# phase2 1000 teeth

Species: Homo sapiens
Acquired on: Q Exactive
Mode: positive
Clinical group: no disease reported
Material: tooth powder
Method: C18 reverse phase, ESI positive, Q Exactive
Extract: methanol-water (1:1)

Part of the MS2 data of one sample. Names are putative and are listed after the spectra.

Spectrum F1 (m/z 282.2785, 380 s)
**large** 83.0856 [C6H11+ (loss of C12H25NO)], 95.0855 [C7H11+ (loss of C11H25NO)], 97.1011 [C7H13+ (loss of C11H23NO)], 135.1166 [C10H15+ (loss of C8H21NO)], 247.2419 [C18H31+ (loss of H2O + NH3)], 265.2521 [C18H33O+ (loss of NH3)], 282.2785 [C18H36NO+ (precursor)]
**small** 81.0700 [C6H9+], 86.0601 [C4H8NO+ (loss of C14H28)], 93.0700 [C7H9+ (loss of C11H27NO)], 97.0649 [C6H9O+ (loss of C12H27N)], 100.0756 [C5H10NO+ (loss of C13H26)], 107.0855 [C8H11+ (loss of C10H25NO)], 109.1010 [C8H13+ (loss of C10H23NO)], 111.0803 [C7H11O+ (loss of C11H25N)], 111.1168 [C8H15+ (loss of C10H21NO)], 114.0914 [C6H12NO+ (loss of C12H24)], 121.1011 [C9H13+ (loss of C9H23NO)], 125.0963 [C8H13O+ (loss of C10H23N)], 149.1321 [C11H17+ (loss of C7H19NO)], 163.1478, 177.1639
Spectrum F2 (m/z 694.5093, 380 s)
**large** 89.0597 [C4H9O2+], 307.2624 [C20H35O2+]
**small** 79.0542, 81.0700 [C6H9+], 83.0855, 93.0697, 95.0854 [C7H11+], 97.1009, 107.0855, 109.1010 [C8H13+], 121.1008, 123.1170, 133.0858 [C6H13O3+], 177.1121
Spectrum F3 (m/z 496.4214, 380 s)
**large** 89.0597, 133.0859, 177.1120, 283.1748 [C12H27O7+]
**small** 95.0855, 107.0701, 109.1010, 134.9784, 135.1169, 151.0972, 164.0164, 195.1229 [C8H19O5+], 239.1494, 399.3420, 443.3488
Spectrum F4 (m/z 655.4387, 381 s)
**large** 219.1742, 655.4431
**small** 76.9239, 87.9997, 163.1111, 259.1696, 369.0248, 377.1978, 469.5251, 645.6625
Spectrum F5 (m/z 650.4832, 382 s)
**large** 307.2625 [C20H35O2+]
**small** 81.0700 [C6H9+], 83.0856, 89.0597, 93.0698, 95.0855 [C7H11+], 97.1012, 107.0854, 109.1011 [C8H13+], 121.1009, 123.1169, 133.0860, 137.1323, 177.1117, 289.2513, 351.2892
Spectrum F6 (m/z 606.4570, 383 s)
**large** 307.2625 [C20H35O2+]
**small** 81.0700 [C6H9+], 83.0856, 89.0597, 93.0698, 95.0855 [C7H11+], 107.0856, 109.1013 [C8H13+], 121.1009, 123.1167, 133.0859, 133.1010, 177.1116
Spectrum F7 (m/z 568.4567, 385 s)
**large** 102.0913 [C5H12NO+], 123.1168 [C9H15+], 311.2939 [C20H39O2+], 368.3524 [C23H46NO2+], 568.4584 [C33H62NO6+ (precursor)]
**small** 81.0700 [C6H9+], 84.0808 [C5H10N+], 89.0591, 95.0854, 101.0226, 128.1064, 328.3205, 394.3674, 450.4302
Spectrum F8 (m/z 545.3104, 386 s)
**large** 107.0491 [C7H7O+], 163.1117 [C11H15O+], 267.1225 [C14H19O5+], 323.1851 [C18H27O5+], 415.1751 [C23H27O7+ (loss of C8H18O)]
**small** 83.0492 [C5H7O+], 101.0598 [C5H9O2+], 149.0598 [C9H9O2+], 159.0806 [C11H11O+], 161.0809 [C7H13O4+], 205.1223, 433.1855, 471.2375 [C27H35O7+ (loss of C4H10O)], 527.3003 [C31H43O7+ (loss of H2O)]

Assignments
F1 (282.2785): [M+H]+ of FA 18:1 amide, C18H35NO; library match, given at the level the spectrum supports. Class: fatty acid amide.
F2 (694.5093): C36H72NO11+; most likely C36H68O11 as [M+NH4]+. No structure assigned.
Possible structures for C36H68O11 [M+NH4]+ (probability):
CCCCCC=CCC=CCCCCCCCC(=O)OCCOCCOCCOCCOCCOCCOCCOCCOCCO (in silico), p=22%
something else, p=78%
F3 (496.4214): C26H58NO7+; most likely C26H54O7 as [M+NH4]+. No structure assigned. Likely class: Organooxygen compounds.
Possible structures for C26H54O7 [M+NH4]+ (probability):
3,6,9,12,15,18-Hexaoxadotriacontan-1-ol, CCCCCCCCCCCCCCOCCOCCOCCOCCOCCOCCO, p=30%
CCCCCCCCCCCCC(C)OCCOCCOCCOCCOCCOCCO (in silico), p=7%
something else, p=63%
F4 (655.4387): Not annotated.
F5 (650.4832): C34H68NO10+; most likely C34H64O10 as [M+NH4]+. No structure assigned.
Possible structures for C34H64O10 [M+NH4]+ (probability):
CCCCCC=CCC=CCCCCCCCC(=O)OCCOCCOCCOCCOCCOCCOCCOCCO (in silico), p=19%
something else, p=81%
F6 (606.4570): C32H64NO9+; most likely C32H60O9 as [M+NH4]+. No structure assigned. Likely class: Fatty Acyls.
Possible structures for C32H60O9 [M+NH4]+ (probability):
CCCCCC=CCC=CCCCCCCCC(=O)OCCOCCOCCOCCOCCOCCOCCO (in silico), p=18%
something else, p=82%
F7 (568.4567): The ion is C33H62NO6+. Likely class: Fatty Acyls.
F8 (545.3104): The ion is C31H45O8+. Likely class: Benzene and substituted derivatives.
